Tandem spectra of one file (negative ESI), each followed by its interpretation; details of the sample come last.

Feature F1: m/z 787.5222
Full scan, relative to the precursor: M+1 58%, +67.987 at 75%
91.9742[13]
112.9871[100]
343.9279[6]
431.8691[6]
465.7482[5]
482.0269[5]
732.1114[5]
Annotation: The ion is C39H77N2NaO10P-. Another ion of the same compound would help confirm this. (p = 0.96). tR 6.9 min. Collision energy 27.5.

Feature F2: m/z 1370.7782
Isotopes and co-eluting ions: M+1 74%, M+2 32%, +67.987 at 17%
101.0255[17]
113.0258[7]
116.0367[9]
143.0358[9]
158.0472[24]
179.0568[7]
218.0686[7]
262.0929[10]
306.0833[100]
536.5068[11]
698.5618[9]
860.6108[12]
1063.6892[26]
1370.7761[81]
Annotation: Main product ions: 306.0833 C11H16NO9-, 262.0929 C10H16NO7-, 158.0472 C6H8NO4-, 101.0255 C4H5O3-. The ion is C65H116N3O27-. Likely class: Sphingolipids. (p = 0.93). tR 7.1 min. Collision energy 27.5.

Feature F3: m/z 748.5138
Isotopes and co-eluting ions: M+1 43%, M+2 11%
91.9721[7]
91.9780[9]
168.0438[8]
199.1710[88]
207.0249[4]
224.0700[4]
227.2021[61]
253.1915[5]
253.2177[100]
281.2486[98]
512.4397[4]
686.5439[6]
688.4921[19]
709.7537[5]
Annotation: Main product ions: 281.2486 C18H33O2-, 253.2177 C16H29O2-. phosphatidylcholine; PC 30:1; C38H74NO8P; [M+HCOO]-. Sum composition; the individual chains are not resolved. tR 7.2 min. Collision energy 27.5.

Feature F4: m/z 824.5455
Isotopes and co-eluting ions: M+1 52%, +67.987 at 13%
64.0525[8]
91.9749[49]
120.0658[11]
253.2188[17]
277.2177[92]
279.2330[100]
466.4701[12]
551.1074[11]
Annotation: Main product ions: 279.2330 C18H31O2-, 277.2177 C18H29O2-. [M+HCOO]- of PC 36:5, C44H78NO8P. (p = 0.95). tR 7.3 min. Collision energy 27.5.

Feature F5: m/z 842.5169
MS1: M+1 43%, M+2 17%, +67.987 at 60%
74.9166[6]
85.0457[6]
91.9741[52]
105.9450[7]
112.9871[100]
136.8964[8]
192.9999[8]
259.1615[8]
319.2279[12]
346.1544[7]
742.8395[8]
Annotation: The ion is C42H78NNaO12P-. Another ion of the same compound would help confirm this. (p = 0.96). tR 7.5 min. Collision energy 27.5.

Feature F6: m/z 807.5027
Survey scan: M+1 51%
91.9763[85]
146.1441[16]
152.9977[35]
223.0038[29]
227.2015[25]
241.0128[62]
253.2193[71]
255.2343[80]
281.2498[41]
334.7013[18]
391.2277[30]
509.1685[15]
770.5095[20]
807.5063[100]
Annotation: Assigned ions: 255.2343 C16H31O2-, 253.2193 C16H29O2-, 241.0128 C6H10O8P-. Fragments are those of a phosphatidylinositol. Mass fits PI 32:1, C41H77O13P, as [M-H]-. tR 7.7 min. Collision energy 27.5.

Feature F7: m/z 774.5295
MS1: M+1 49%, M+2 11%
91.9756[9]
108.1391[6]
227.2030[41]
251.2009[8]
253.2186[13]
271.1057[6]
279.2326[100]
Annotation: Peaks explained: 279.2326 C18H31O2-, 227.2030 C14H27O2-. Likely formula C40H76NO8P ([M+HCOO]-, ion C41H77NO10P-). Likely class: Glycerophospholipids. (p = 0.96). tR 7.8 min. Collision energy 27.5.

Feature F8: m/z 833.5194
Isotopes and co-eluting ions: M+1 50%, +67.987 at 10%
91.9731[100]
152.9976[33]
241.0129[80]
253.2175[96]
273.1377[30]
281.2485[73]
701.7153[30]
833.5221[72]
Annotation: Assigned ions: 281.2485 C18H33O2-, 253.2175 C16H29O2-, 241.0129 C6H10O8P-, 152.9976 C3H6O5P-. Fragments are those of a phosphatidylinositol. Mass fits PI 16:1_18:1, C43H79O13P, as [M-H]-. Double-bond positions are not determined. tR 7.8 min. Collision energy 27.5.

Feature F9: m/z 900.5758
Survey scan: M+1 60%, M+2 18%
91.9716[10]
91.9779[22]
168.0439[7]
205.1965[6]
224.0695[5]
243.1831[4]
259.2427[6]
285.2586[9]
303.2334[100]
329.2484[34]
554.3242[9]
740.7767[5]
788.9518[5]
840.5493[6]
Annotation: Fragments: 329.2484 C22H33O2-, 303.2334 C20H31O2-. [M+HCOO]- of PC 20:4_22:5, C50H82NO8P (rule-based lipid annotation). Double-bond positions are not determined. tR 8.0 min. Collision energy 27.5.

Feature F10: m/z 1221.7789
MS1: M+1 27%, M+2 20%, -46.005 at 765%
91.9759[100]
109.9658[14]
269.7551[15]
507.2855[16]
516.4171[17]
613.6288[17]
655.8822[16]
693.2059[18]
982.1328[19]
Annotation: The ion is C74H109O14-. Likely class: Carboxylic acids and derivatives. Another ion of the same compound would help confirm this. (p = 0.98). tR 8.4 min. Collision energy 27.5.

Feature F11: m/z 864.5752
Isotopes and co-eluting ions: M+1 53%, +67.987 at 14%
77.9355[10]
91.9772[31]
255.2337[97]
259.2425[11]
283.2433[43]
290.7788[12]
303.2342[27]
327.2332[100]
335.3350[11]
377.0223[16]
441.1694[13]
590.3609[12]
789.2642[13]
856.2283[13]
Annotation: Peaks explained: 590.3609 C33H53NO6P-, 303.2342 C20H31O2-, 283.2433 C21H31-, 255.2337 C16H31O2-. Tentative composition C48H83NO10P-. tR 8.5 min. Collision energy 27.5.

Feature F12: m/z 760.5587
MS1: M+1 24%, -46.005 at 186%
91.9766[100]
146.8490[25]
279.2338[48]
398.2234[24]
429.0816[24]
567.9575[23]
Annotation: The ion is C41H78NO11-. Likely class: Sphingolipids. Another ion of the same compound would help confirm this. (p = 0.97). tR 8.5 min. Collision energy 27.5.

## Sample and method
Acquired on: Thermo Q Exactive Orbitrap
Sample: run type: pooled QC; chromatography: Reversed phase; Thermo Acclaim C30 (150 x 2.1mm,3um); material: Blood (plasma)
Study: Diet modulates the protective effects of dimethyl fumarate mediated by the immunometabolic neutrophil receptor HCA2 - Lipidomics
